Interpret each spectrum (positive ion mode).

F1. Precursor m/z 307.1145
307.1147 / 100 [C14H20NaO6+ precursor]; 289.1469 / 2; 289.1082 / 2; 288.1670 / 3; 262.1093 / 2; 261.1088 / 10 [C13H18NaO4+ loss of CH2O2]; 248.0607 / 4; 247.0938 / 16 [C12H16NaO4+ loss of C2H4O2]; 247.0572 / 53 [C11H12NaO5+ loss of C3H8O]; 225.0752 / 9 [C11H13O5+ loss of C3H7NaO]; 216.1226 / 5; 207.0643 / 2; 203.0675 / 18 [C10H12NaO3+]; 202.1070 / 5; 200.1460 / 11; 193.0471 / 3 [C8H10NaO4+]; 192.0647 / 2; 166.0576 / 3; 165.0543 / 34 [C9H9O3+]; 159.0652 / 2; 139.0749 / 2; 123.1166 / 8 [C9H15+]; 116.1067 / 10; 111.0800 / 2; 99.0439 / 2; 86.0962 / 2; 81.0697 / 4 [C6H9+]; 76.0756 / 2
Assignment: The ion is C14H20NaO6+. tR 187 s.

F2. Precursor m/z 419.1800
419.1796 / 100 [C21H27N2O7+ precursor]; 402.1743 / 4; 401.1704 / 26 [C21H25N2O6+ loss of H2O]; 384.1427 / 3 [C21H22NO6+ loss of H2O + NH3]; 359.1230 / 10 [C18H19N2O6+ loss of C3H8O]; 286.1434 / 13 [C17H20NO3+]; 244.0963 / 17 [C14H14NO3+]; 243.0872 / 3; 233.1168 / 22 [C14H17O3+]; 217.1219 / 15 [C14H17O2+]; 213.0502 / 21 [C8H9N2O5+]; 199.1115 / 5 [C14H15O+]; 196.0238 / 4 [C8H6NO5+]; 189.1272 / 8 [C13H17O+]; 185.0554 / 24 [C7H9N2O4+]; 175.0750 / 4 [C11H11O2+]; 168.0288 / 4 [C7H6NO4+]; 157.0606 / 7 [C6H9N2O3+]; 147.1166 / 6 [C11H15+]; 141.0656 / 8 [C6H9N2O2+]; 140.0340 / 8 [C6H6NO3+]; 139.0499 / 5 [C6H7N2O2+]; 133.1010 / 9 [C10H13+]; 124.0391 / 6 [C6H6NO2+]; 105.0697 / 5 [C8H9+]; 98.0235 / 4 [C4H4NO2+]; 87.0552 / 35 [C3H7N2O+]; 70.0287 / 10 [C3H4NO+]
Assignment: Best ion formula, uncertain: C21H27N2O7+. tR 190 s.

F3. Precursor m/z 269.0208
269.0206 / 100 [C12H10ClO5+ precursor]; 252.1228 / 3; 251.0100 / 4 [C12H8ClO4+ loss of H2O]; 241.1541 / 8; 227.0101 / 42 [C10H8ClO4+ loss of C2H2O]; 225.1594 / 4; 224.1277 / 19; 223.0532 / 19; 216.0410 / 3; 215.0335 / 4 [C12H7O4+ loss of H3ClO]; 212.0782 / 3; 209.1283 / 9; 205.0487 / 3 [C11H9O4+ loss of CHClO]; 202.1062 / 3; 201.0309 / 6; 197.1281 / 9; 195.0204 / 10 [C10H8ClO2+ loss of C2H2O3]; 190.0858 / 5; 172.0059 / 10; 152.0423 / 4; 151.0387 / 77 [C8H7O3+]; 144.9684 / 4 [C5H2ClO3+]; 138.1274 / 3; 125.0594 / 3; 123.1166 / 4; 123.0438 / 5 [C7H7O2+]; 102.9579 / 5 [C3ClO2+]; 68.9970 / 4 [C3HO2+]
Assignment: Ion C12H10ClO5+, likely [M+H]+ of C12H9ClO5; structure open. tR 190 s.

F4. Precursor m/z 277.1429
277.1427 / 100 [C16H21O4+ precursor]; 260.1357 / 1; 259.1323 / 15 [C16H19O3+ loss of H2O]; 241.1215 / 2 [C16H17O2+ loss of 2 H2O]; 236.0634 / 1; 235.0595 / 1; 201.0906 / 1 [C13H13O2+ loss of C3H8O2]; 199.1113 / 1 [C14H15O+ loss of C2H6O3]; 181.0856 / 5 [C10H13O3+ loss of C6H8O]; 179.0701 / 1 [C10H11O3+ loss of C6H10O]; 171.1161 / 1 [C13H15+]; 165.0907 / 1 [C10H13O2+]; 163.0749 / 1 [C10H11O2+]; 157.0644 / 1 [C11H9O+]; 151.0750 / 3 [C9H11O2+]; 149.0594 / 11 [C9H9O2+]; 147.0801 / 1 [C10H11O+]; 131.0853 / 2 [C10H11+]; 123.0437 / 2 [C7H7O2+]; 113.0231 / 1 [C5H5O3+]; 111.0439 / 1 [C6H7O2+]; 107.0489 / 1 [C7H7O+]; 105.0696 / 3 [C8H9+]; 103.0540 / 1 [C8H7+]; 95.0489 / 2 [C6H7O+]; 81.0697 / 1 [C6H9+]; 79.0541 / 1 [C6H7+]; 71.0126 / 2 [C3H3O2+]
Assignment: The ion is C16H21O4+. tR 187 s.

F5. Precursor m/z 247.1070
247.1062 / 7 [C13H15N2O3+ precursor]; 230.0802 / 2 [C13H12NO3+ loss of NH3]; 229.0970 / 10 [C13H13N2O2+ loss of H2O]; 211.0855 / 2 [C13H11N2O+ loss of 2 H2O]; 207.0986 / 14; 205.0971 / 22 [C11H13N2O2+ loss of C2H2O]; 202.1049 / 5; 201.1018 / 78 [C12H13N2O+ loss of CH2O2]; 189.0735 / 6; 188.0702 / 100 [C11H10NO2+ loss of C2H5NO]; 187.0863 / 14 [C11H11N2O+ loss of C2H4O2]; 184.0753 / 4 [C12H10NO+ loss of CH5NO2]; 183.0915 / 2 [C12H11N2+ loss of CH2O2 + H2O]; 170.0596 / 9 [C11H8NO+ loss of C2H7NO2]; 160.0949 / 3; 160.0755 / 3 [C10H10NO+ loss of C3H5NO2]; 159.0913 / 79 [C10H11N2+ tryptophan immonium]; 146.0596 / 16 [C9H8NO+]; 144.0803 / 3 [C10H10N+]; 132.0805 / 6 [C9H10N+]; 130.0649 / 28 [C9H8N+ indolylmethyl (quinolinium)]; 99.0438 / 3
Assignment: [M+H]+, C13H14N2O3, CC(O)=NC(Cc1c[nH]c2ccccc12)C(=O)O, N-Acetyltryptophan [level 2] Regioisomers cannot be ruled out by MS2. Class: Organic acids and derivatives / Carboxylic acids and derivatives. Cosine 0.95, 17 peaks. tR 189 s.

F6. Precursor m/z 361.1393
361.1377 / 53 [C18H21N2O6+ precursor]; 344.1472 / 4; 343.1257 / 17; 333.1436 / 21 [C17H21N2O5+ loss of CO]; 325.1170 / 4; 319.1508 / 7; 315.1337 / 12 [C17H19N2O4+ loss of CH2O2]; 302.1224 / 5; 301.1175 / 52 [C16H17N2O4+ loss of C2H4O2]; 297.1222 / 4; 284.1101 / 4; 283.1071 / 39 [C16H15N2O3+ loss of C2H6O3]; 274.1266 / 12; 273.1229 / 100 [C15H17N2O3+ loss of C3H4O3]; 271.1073 / 4; 255.1124 / 39 [C15H15N2O2+]; 241.0965 / 4; 227.1179 / 12 [C14H15N2O+]; 213.1024 / 6 [C13H13N2O+]; 200.0934 / 6; 199.1227 / 8 [C13H15N2+]; 178.0859 / 8 [C10H12NO2+]; 171.0644 / 4 [C8H11O4+]; 170.0596 / 7 [C11H8NO+]; 153.0539 / 4 [C8H9O3+]; 139.0388 / 7 [C7H7O3+]; 111.0439 / 4 [C6H7O2+]; 81.0333 / 7 [C5H5O+]
Assignment: Ion C18H21N2O6+, likely [M+H]+ of C18H20N2O6; structure open. tR 185 s.
Structure candidates for C18H20N2O6 [M+H]+, most likely first: CC1=C(CCC(=O)O)C(=Cc2[nH]c(C=O)c(C)c2CCC(=O)O)NC1=O (in silico), p=0.09 | Cc1c(-c2[nH]c(C=O)c(CCC(=O)O)c2C)[nH]c(C=O)c1CCC(=O)O (in silico), p=0.03 | Cc1c(C=O)[nH]c(-c2[nH]c(C=O)c(C)c2CCC(=O)O)c1CCC(=O)O (in silico), p=0.03 | something else, p=0.85

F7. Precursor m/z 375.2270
375.2277 / 100 [C21H31N2O4+ precursor]; 358.1990 / 11; 357.2171 / 9 [C21H29N2O3+ loss of H2O]; 357.1434 / 3; 346.2037 / 3; 343.1533 / 3; 340.1898 / 4 [C21H26NO3+ loss of H2O + NH3]; 286.1436 / 4 [C17H20NO3+ loss of C4H11NO]; 254.1587 / 2; 244.0963 / 4 [C14H14NO3+]; 233.1172 / 7 [C14H17O3+]; 219.1413 / 3; 217.1226 / 4 [C14H17O2+]; 185.0918 / 10 [C8H13N2O3+]; 169.0971 / 4 [C8H13N2O2+]; 167.0813 / 11 [C8H11N2O2+]; 152.0703 / 4 [C8H10NO2+]; 151.0864 / 7 [C8H11N2O+]; 142.1057 / 3; 141.1020 / 56 [C7H13N2O+]; 124.0755 / 45 [C7H10NO+]; 120.0805 / 3 [C8H10N+]; 116.1068 / 4 [C6H14NO+]; 116.0703 / 3 [C5H10NO2+]; 99.0915 / 11 [C5H11N2+]; 86.0963 / 2 [C5H12N+]; 72.0807 / 41 [C4H10N+]; 70.0651 / 20 [C4H8N+]
Assignment: Ion C21H31N2O4+, likely [M+H]+ of C21H30N2O4; structure open. tR 184 s.

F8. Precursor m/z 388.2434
371.2168 / 23 [C18H31N2O6+ loss of NH3]; 353.2064 / 22 [C18H29N2O5+ loss of H2O + NH3]; 335.1958 / 53 [C18H27N2O4+ loss of 2 H2O + NH3]; 307.2005 / 7 [C17H27N2O3+ loss of CH7NO3]; 300.1797 / 13 [C15H26NO5+ loss of C3H8N2O]; 282.1695 / 41 [C15H24NO4+]; 264.1590 / 25 [C15H22NO3+]; 257.1129 / 13 [C11H17N2O5+]; 238.1433 / 16 [C13H20NO3+]; 211.1327 / 10 [C12H19O3+]; 186.0758 / 11 [C8H12NO4+]; 167.1427 / 18 [C11H19O+]; 165.1271 / 21 [C11H17O+]; 161.0918 / 20 [C6H13N2O3+]; 143.0811 / 14 [C6H11N2O2+]; 142.0859 / 25 [C7H12NO2+]; 141.0907 / 41 [C8H13O2+]; 141.0657 / 31 [C6H9N2O2+]; 140.0704 / 15 [C7H10NO2+]; 123.0802 / 30 [C8H11O+]; 115.0864 / 23 [C5H11N2O+]; 113.0959 / 24 [C7H13O+]; 97.1011 / 100 [C7H13+]; 97.0647 / 9 [C6H9O+]; 95.0853 / 12 [C7H11+]; 90.0549 / 10 [C3H8NO2+]; 69.0699 / 26 [C5H9+]; 55.0545 / 21 [C4H7+]
Assignment: Ion C18H34N3O6+, likely [M+NH4]+ of C18H30N2O6; structure open. tR 191 s.

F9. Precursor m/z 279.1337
274.0369 / 7; 261.1483 / 16; 256.0261 / 7; 243.1376 / 9; 243.0648 / 9; 234.1314 / 7; 233.1281 / 88 [C13H17N2O2+ loss of CH2O2]; 206.1368 / 6; 205.1332 / 100 [C12H17N2O+ loss of C2H2O3]; 201.0909 / 8 [C13H13O2+ loss of CH6N2O2]; 177.0657 / 11 [C9H9N2O2+]; 173.0958 / 5 [C12H13O+]; 168.1016 / 9 [C9H14NO2+]; 165.0656 / 6 [C8H9N2O2+]; 149.0706 / 16 [C8H9N2O+]; 148.0390 / 39 [C8H6NO2+]; 147.1166 / 8 [C11H15+]; 145.1009 / 15 [C11H13+]; 136.0391 / 5 [C7H6NO2+]; 120.0442 / 9 [C7H6NO+]; 115.0388 / 43 [C5H7O3+]; 108.0441 / 7 [C6H6NO+]; 99.0439 / 6 [C5H7O2+]; 98.0963 / 11 [C6H12N+]; 97.0283 / 6 [C5H5O2+]; 95.0855 / 5 [C7H11+]; 81.0698 / 6 [C6H9+]; 73.0283 / 19 [C3H5O2+]
Assignment: Best ion formula, uncertain: C14H19N2O4+. tR 194 s.

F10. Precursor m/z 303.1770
271.1515 / 3 [C10H19N6O3+ loss of CH4O]; 248.1038 / 8; 241.1399 / 3 [C9H17N6O2+ loss of C2H6O2]; 196.1021 / 3; 195.0986 / 80; 181.0491 / 6; 166.0923 / 3; 165.0880 / 100 [C6H9N6+]; 163.1114 / 3; 113.0595 / 17
Assignment: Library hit: N(COC)(COC)c1nc(N)nc(N(COC)COC)[nH+]1; C11H23N6O4; [M]+. (Organoheterocyclic compounds). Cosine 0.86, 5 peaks. tR 183 s.

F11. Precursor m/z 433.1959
433.1956 / 100 [C22H29N2O7+ precursor]; 416.1689 / 5 [C22H26NO7+ loss of NH3]; 415.1850 / 10 [C22H27N2O6+ loss of H2O]; 305.1373 / 19 [C17H21O5+]; 287.1265 / 6 [C17H19O4+]; 286.1432 / 4 [C17H20NO3+]; 259.1319 / 4 [C16H19O3+]; 244.0960 / 4 [C14H14NO3+]; 233.1166 / 10 [C14H17O3+]; 217.1218 / 9 [C14H17O2+]; 208.0237 / 4 [C9H6NO5+]; 199.1105 / 4 [C14H15O+]; 199.0710 / 23 [C8H11N2O4+]; 189.1270 / 4 [C13H17O+]; 182.0443 / 29 [C8H8NO4+]; 181.0604 / 9 [C8H9N2O3+]; 175.0750 / 4 [C11H11O2+]; 171.0760 / 9 [C7H11N2O3+]; 157.0604 / 11 [C6H9N2O3+]; 154.0495 / 9 [C7H8NO3+]; 153.0654 / 6 [C7H9N2O2+]; 147.1165 / 6 [C11H15+]; 136.0390 / 9 [C7H6NO2+]; 133.1007 / 4 [C10H13+]; 130.0496 / 15 [C5H8NO3+]; 105.0697 / 4 [C8H9+]; 101.0707 / 8 [C4H9N2O+]; 84.0442 / 20 [C4H6NO+]
Assignment: Ion C22H29N2O7+, likely [M+H]+ of C22H28N2O7; structure open. Likely class: Carboxylic acids and derivatives. tR 193 s.

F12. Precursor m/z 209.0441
209.0441 / 100 [C10H9O5+ precursor]; 191.1044 / 2; 191.0335 / 5 [C10H7O4+ loss of H2O]; 181.0493 / 3 [C9H9O4+ loss of CO]; 167.1062 / 2; 163.0387 / 17 [C9H7O3+ loss of CH2O2]; 153.0544 / 5 [C8H9O3+ loss of C2O2]; 151.0386 / 3 [C8H7O3+ loss of C2H2O2]; 149.0958 / 3; 149.0231 / 2 [C8H5O3+ loss of C2H4O2]; 139.0387 / 2 [C7H7O3+ loss of C3H2O2]; 137.0595 / 3 [C8H9O2+ loss of C2O3]; 135.0438 / 5 [C8H7O2+ loss of C2H2O3]; 131.0854 / 2; 123.0438 / 3 [C7H7O2+ loss of C3H2O3]; 123.0074 / 3; 121.1009 / 3; 121.0647 / 2 [C8H9O+ loss of C2O4]; 111.0439 / 10 [C6H7O2+ loss of C4H2O3]; 109.0646 / 2 [C7H9O+ loss of C3O4]; 107.0490 / 3 [C7H7O+]; 105.0334 / 3 [C7H5O+]; 99.0075 / 23 [C4H3O3+]; 95.0490 / 3 [C6H7O+]; 93.0698 / 2 [C7H9+]; 83.0126 / 3 [C4H3O2+]; 79.0541 / 4 [C6H7+]; 55.0181 / 3 [C3H3O+]
Assignment: The ion is C10H9O5+. tR 190 s.

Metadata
Species: Alternaria
Mass spectrometer: Q Exactive
Preparation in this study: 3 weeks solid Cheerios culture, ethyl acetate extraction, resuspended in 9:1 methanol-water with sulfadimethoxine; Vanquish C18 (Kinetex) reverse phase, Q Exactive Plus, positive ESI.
Extract: ethyl acetate
Method: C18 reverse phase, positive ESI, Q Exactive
Time: 3 weeks
Material: fungal culture extract
Dataset: Chemical and Genetic Fungal Diversity
Keywords: LCMS, ALTERNARIA
